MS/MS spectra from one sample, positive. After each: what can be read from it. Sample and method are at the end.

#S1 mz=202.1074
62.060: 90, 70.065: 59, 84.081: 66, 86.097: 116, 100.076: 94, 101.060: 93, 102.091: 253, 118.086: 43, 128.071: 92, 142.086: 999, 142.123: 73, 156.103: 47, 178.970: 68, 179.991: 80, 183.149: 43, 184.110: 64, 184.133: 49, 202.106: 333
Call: Composition C9H16NO4+; not identified further. Confidence 1.00. RT 22 s.
Assigned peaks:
m/z 62.060 C2H8NO+ loss of C7H8O3
m/z 70.065 C4H8N+ loss of C5H8O4
m/z 84.081 C5H10N+ loss of C4H6O4
m/z 86.097 C5H12N+ loss of C4H4O4
m/z 100.076 C5H10NO+ loss of C4H6O3
m/z 101.060 C5H9O2+ loss of C4H7NO2
m/z 102.091 C5H12NO+ loss of C4H4O3
m/z 118.086 C5H12NO2+ loss of C4H4O2
m/z 128.071 C6H10NO2+ loss of C3H6O2
m/z 142.086 C7H12NO2+ loss of C2H4O2
m/z 156.103 C8H14NO2+ loss of CH2O2
m/z 202.106 C9H16NO4+ precursor

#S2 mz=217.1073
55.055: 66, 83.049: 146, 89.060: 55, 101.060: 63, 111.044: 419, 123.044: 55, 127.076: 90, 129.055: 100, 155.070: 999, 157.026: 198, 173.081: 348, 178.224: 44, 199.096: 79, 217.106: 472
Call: Likely formula C10H16O5 ([M+H]+, ion C10H17O5+). Confidence 0.80. RT 161 s.
Assigned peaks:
m/z 55.055 C4H7+ loss of C6H10O5
m/z 83.049 C5H7O+ loss of C5H10O4
m/z 89.060 C4H9O2+ loss of C6H8O3
m/z 101.060 C5H9O2+ loss of C5H8O3
m/z 111.044 C6H7O2+ loss of C4H10O3
m/z 123.044 C7H7O2+ loss of C3H10O3
m/z 127.076 C7H11O2+ loss of C3H6O3
m/z 129.055 C6H9O3+ loss of C4H8O2
m/z 155.070 C8H11O3+ loss of C2H6O2
m/z 173.081 C8H13O4+ loss of C2H4O
m/z 199.096 C10H15O4+ loss of H2O
m/z 217.106 C10H17O5+ precursor
Candidates, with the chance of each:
Lactone G (AA-DEG), O=C1CCCCC(=O)OCCOCCO1 as [M+H]+ 0.30
bis(2-hydroxyethyl) hexanedioate, O=C(CCCCC(=O)OCCO)OCCO as [M+H-H2O]+ 0.17
none of these 0.53

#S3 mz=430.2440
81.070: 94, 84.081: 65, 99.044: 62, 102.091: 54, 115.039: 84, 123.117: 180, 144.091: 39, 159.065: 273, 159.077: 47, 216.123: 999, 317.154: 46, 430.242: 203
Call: Composition C21H36NO8+; not identified further. Class: Carboxylic acids and derivatives. Confidence 0.99. RT 185 s.
Assigned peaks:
m/z 81.070 C6H9+
m/z 84.081 C5H10N+
m/z 99.044 C5H7O2+
m/z 102.091 C5H12NO+
m/z 115.039 C5H7O3+
m/z 123.117 C9H15+
m/z 159.065 C7H11O4+
m/z 216.123 C10H18NO4+
m/z 430.242 C21H36NO8+ precursor

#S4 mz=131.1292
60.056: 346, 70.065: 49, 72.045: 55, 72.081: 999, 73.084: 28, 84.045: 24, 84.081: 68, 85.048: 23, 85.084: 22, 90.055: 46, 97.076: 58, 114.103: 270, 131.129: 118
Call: C5H14N4, seen as [M+H]+. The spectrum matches Agmatine, N=C(N)NCCCCN (MSI level 2). Compound class: Organic nitrogen compounds > Organonitrogen compounds. RT 16 s.
Assigned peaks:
m/z 72.081 C4H10N+ loss of CH5N3
m/z 114.103 C5H12N3+ loss of NH3
m/z 131.129 C5H15N4+ precursor

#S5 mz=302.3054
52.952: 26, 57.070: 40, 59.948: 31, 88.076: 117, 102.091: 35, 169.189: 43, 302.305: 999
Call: Composition C18H40NO2+; not identified further. Confidence 1.00. RT 341 s.
Assigned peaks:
m/z 57.070 C4H9+
m/z 88.076 C4H10NO+
m/z 102.091 C5H12NO+
m/z 302.305 C18H40NO2+ precursor
Candidates, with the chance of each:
stearic acid, CCCCCCCCCCCCCCCCCC(=O)O as [M+NH4]+ 0.30
2,2'-(Tetradecylimino)diethanol, CCCCCCCCCCCCCCN(CCO)CCO as [M+H]+ 0.18
none of these 0.52

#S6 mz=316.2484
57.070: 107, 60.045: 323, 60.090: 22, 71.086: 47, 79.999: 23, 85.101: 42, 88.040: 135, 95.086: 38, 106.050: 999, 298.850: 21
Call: [M+H]+ of C17H33NO4; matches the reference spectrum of CCCCCCCCCCCCCC(=O)NC(CO)C(=O)O. The spectrum does not place double bonds or branches. RT 371 s.
Assigned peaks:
m/z 57.070 C4H9+
m/z 60.045 C2H6NO+
m/z 71.086 C5H11+
m/z 85.101 C6H13+
m/z 88.040 C3H6NO2+
m/z 95.086 C7H11+
m/z 106.050 C3H8NO3+

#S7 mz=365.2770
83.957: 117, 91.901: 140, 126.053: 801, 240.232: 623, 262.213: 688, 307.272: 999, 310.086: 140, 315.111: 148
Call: Not annotated. RT 296 s.

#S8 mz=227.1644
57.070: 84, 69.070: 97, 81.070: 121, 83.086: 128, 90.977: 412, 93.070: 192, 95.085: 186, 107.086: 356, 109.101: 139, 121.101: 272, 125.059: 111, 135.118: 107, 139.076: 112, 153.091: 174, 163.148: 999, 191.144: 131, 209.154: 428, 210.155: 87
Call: Likely formula C13H22O3 ([M+H]+, ion C13H23O3+). Confidence 0.91. RT 171 s.
Assigned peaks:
m/z 57.070 C4H9+ loss of C9H14O3
m/z 69.070 C5H9+ loss of C8H14O3
m/z 81.070 C6H9+ loss of C7H14O3
m/z 83.086 C6H11+ loss of C7H12O3
m/z 93.070 C7H9+ loss of C6H14O3
m/z 95.085 C7H11+ loss of C6H12O3
m/z 107.086 C8H11+ loss of C5H12O3
m/z 109.101 C8H13+ loss of C5H10O3
m/z 121.101 C9H13+ loss of C4H10O3
m/z 125.059 C7H9O2+ loss of C6H14O
m/z 135.118 C10H15+ loss of C3H8O3
m/z 139.076 C8H11O2+ loss of C5H12O
m/z 153.091 C9H13O2+ loss of C4H10O
m/z 163.148 C12H19+ loss of CH2O2 + H2O
m/z 191.144 C13H19O+ loss of 2 H2O
m/z 209.154 C13H21O2+ loss of H2O

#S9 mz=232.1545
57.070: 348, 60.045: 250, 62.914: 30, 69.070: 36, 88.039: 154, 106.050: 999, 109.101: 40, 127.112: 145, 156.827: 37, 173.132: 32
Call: Ser-C8:0, C11H21NO4, [M+H]+, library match (level 2). SMILES CCCCCCCC(=O)NC(CO)C(=O)O. RT 224 s.
Assigned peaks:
m/z 57.070 C4H9+ loss of C7H13NO4
m/z 60.045 C2H6NO+ loss of C9H16O3
m/z 88.039 C3H6NO2+ loss of C8H16O2
m/z 106.050 C3H8NO3+ loss of C8H14O
m/z 109.101 C8H13+ loss of C3H9NO4
m/z 127.112 C8H15O+ loss of C3H7NO3

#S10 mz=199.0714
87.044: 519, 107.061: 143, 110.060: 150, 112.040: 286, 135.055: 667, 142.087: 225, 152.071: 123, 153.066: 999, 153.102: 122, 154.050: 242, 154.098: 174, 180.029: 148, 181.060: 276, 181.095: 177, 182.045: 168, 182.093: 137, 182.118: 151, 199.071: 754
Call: Likely formula C8H10N2O4 ([M+H]+, ion C8H11N2O4+). Confidence 0.87. RT 21 s.
Assigned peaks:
m/z 87.044 C4H7O2+ loss of C4H4N2O2
m/z 107.061 C6H7N2+ loss of C2H4O4
m/z 110.060 C6H8NO+ loss of C2H3NO3
m/z 112.040 C5H6NO2+ loss of C3H5NO2
m/z 135.055 C7H7N2O+ loss of CH2O2 + H2O
m/z 153.066 C7H9N2O2+ loss of CH2O2
m/z 154.050 C7H8NO3+ loss of CH3NO
m/z 182.045 C8H8NO4+ loss of NH3
m/z 199.071 C8H11N2O4+ precursor

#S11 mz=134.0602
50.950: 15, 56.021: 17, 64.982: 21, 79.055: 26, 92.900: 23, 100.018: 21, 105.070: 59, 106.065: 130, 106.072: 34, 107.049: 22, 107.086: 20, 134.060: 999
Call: Likely formula C8H7NO ([M+H]+, ion C8H8NO+). Confidence 0.96. RT 138 s.
Assigned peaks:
m/z 79.055 C6H7+ loss of C2HNO
m/z 106.065 C7H8N+ loss of CO
m/z 107.049 C7H7O+ loss of HCN
m/z 134.060 C8H8NO+ precursor
Candidates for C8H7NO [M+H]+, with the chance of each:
2-Oxindole, O=C1Cc2ccccc2N1 0.49
none of these 0.51

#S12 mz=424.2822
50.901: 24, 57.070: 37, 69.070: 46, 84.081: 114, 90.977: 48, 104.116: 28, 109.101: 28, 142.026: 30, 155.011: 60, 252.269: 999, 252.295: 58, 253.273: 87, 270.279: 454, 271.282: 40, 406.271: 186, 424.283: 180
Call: Likely formula C20H42NO6P ([M+H]+, ion C20H43NO6P+). Class: Glycerophospholipids. Confidence 0.89. RT 359 s.
Assigned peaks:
m/z 69.070 C5H9+
m/z 84.081 C5H10N+
m/z 155.011 C3H8O5P+
m/z 252.269 C17H34N+ loss of C3H9O6P
m/z 270.279 C17H36NO+ loss of C3H7O5P
m/z 406.271 C20H41NO5P+ loss of H2O
m/z 424.283 C20H43NO6P+ precursor

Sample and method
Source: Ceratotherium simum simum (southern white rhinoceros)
Instrument: Q Exactive
Sample: sex: female; material: feces; extract: methanol-water (1:1); health: healthy; latitude and longitude as deposited: 32.88 N, 117.23 W; setting: zoo; method: C18 reverse phase, positive ESI, Q Exactive
Study: SD Zoo - Rhino fecal samples 2019
